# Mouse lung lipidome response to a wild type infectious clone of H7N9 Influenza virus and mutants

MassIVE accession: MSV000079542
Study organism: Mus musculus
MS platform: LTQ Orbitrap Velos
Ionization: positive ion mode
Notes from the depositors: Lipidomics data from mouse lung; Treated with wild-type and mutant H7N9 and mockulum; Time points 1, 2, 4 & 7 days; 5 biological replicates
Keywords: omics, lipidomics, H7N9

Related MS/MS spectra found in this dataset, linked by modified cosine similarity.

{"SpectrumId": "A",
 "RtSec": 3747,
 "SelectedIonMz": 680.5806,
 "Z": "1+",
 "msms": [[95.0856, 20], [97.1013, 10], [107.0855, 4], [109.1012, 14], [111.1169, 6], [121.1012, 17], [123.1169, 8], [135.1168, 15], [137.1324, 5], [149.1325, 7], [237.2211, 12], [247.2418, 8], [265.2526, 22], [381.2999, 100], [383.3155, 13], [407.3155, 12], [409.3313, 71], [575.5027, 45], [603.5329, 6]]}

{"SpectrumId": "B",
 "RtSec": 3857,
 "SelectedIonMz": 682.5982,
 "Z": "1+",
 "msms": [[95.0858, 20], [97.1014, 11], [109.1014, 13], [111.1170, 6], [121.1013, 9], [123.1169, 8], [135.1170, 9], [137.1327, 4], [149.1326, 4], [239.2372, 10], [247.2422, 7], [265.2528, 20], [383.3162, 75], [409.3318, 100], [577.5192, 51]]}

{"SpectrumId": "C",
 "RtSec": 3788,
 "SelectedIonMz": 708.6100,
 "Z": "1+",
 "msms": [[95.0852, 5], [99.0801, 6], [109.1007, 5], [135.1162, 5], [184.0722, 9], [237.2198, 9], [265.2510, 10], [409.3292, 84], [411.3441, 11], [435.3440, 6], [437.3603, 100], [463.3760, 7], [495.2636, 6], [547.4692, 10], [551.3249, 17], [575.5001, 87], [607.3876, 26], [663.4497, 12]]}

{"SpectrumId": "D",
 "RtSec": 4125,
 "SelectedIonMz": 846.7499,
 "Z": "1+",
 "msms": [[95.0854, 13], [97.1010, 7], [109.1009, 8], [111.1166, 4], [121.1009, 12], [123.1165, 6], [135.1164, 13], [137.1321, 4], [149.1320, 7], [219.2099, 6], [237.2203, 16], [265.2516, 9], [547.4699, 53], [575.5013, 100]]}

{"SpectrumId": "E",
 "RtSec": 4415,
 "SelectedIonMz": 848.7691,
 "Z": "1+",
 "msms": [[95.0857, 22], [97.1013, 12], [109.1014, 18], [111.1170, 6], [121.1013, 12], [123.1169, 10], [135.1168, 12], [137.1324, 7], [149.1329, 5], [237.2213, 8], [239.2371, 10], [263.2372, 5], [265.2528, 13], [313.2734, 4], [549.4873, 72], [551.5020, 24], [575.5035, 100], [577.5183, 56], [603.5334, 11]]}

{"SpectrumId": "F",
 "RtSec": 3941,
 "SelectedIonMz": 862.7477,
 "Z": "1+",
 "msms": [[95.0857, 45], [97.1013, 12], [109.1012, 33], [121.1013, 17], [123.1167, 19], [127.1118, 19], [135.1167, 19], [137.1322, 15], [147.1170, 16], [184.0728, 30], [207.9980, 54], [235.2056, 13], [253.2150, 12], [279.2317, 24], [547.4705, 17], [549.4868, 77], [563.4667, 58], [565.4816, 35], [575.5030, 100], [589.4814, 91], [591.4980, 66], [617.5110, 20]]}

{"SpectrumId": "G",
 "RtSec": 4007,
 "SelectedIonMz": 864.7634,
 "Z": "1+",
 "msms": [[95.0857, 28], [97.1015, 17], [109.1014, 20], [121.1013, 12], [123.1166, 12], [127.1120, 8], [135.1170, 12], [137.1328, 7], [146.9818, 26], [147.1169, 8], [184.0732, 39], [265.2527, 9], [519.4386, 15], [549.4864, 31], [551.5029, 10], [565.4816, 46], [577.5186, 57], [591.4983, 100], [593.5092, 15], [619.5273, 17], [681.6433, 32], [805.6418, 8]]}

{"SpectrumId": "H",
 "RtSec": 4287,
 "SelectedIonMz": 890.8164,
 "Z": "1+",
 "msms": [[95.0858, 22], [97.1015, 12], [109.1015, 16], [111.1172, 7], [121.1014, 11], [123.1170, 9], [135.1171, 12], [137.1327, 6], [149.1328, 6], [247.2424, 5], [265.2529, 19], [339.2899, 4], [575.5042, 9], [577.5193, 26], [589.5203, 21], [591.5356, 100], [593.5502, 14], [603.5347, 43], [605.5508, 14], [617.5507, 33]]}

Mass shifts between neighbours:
B - A: 2.0176 (+H2)
E - A: 168.1885 (+C12H24)
D - A: 166.1693 (+C12H22)
C - A: 28.0294 (+C2H4)
H - E: 42.0473 (+C3H6)
G - E: 15.9943 (+O)
G - F: 2.0157 (+H2)

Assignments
B: C41H80NO6+; most likely C41H76O6 as [M+NH4]+. No structure assigned.
A: Fragment formulas: 575.5027 C37H67O4+, 409.3313 C25H45O4+, 381.2999 C23H41O4+, 265.2526 C18H33O+, 121.1012 C9H13+, 95.0856 C7H11+. C41H78NO6+; most likely C41H74O6 as [M+NH4]+. No structure assigned.
E: Level 3: TG 50:2 | C53H98O6 | [M+NH4]+. Only the total of carbons and double bonds is known.
D: [M+NH4]+ of TG 50:3, C53H96O6 (rule-based lipid annotation). Only the total of carbons and double bonds is known.
C: [M+NH4]+ of TG 40:2, C43H78O6 (rule-based lipid annotation).
H: Assigned ions: 617.5507 C40H73O4+, 603.5347 C39H71O4+, 591.5356 C38H71O4+. [M+NH4]+ of TG 53:2, C56H104O6 (rule-based lipid annotation).
G: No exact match. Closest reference: TG 49:1 ([M+NH4]+ 836.7702), shifted by +27.9949 (+CO). 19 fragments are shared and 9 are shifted. Formula C53H98O7, [M+NH4]+. The formula is firmer than the structure.
F: The ion is best explained as C53H100NO7+.
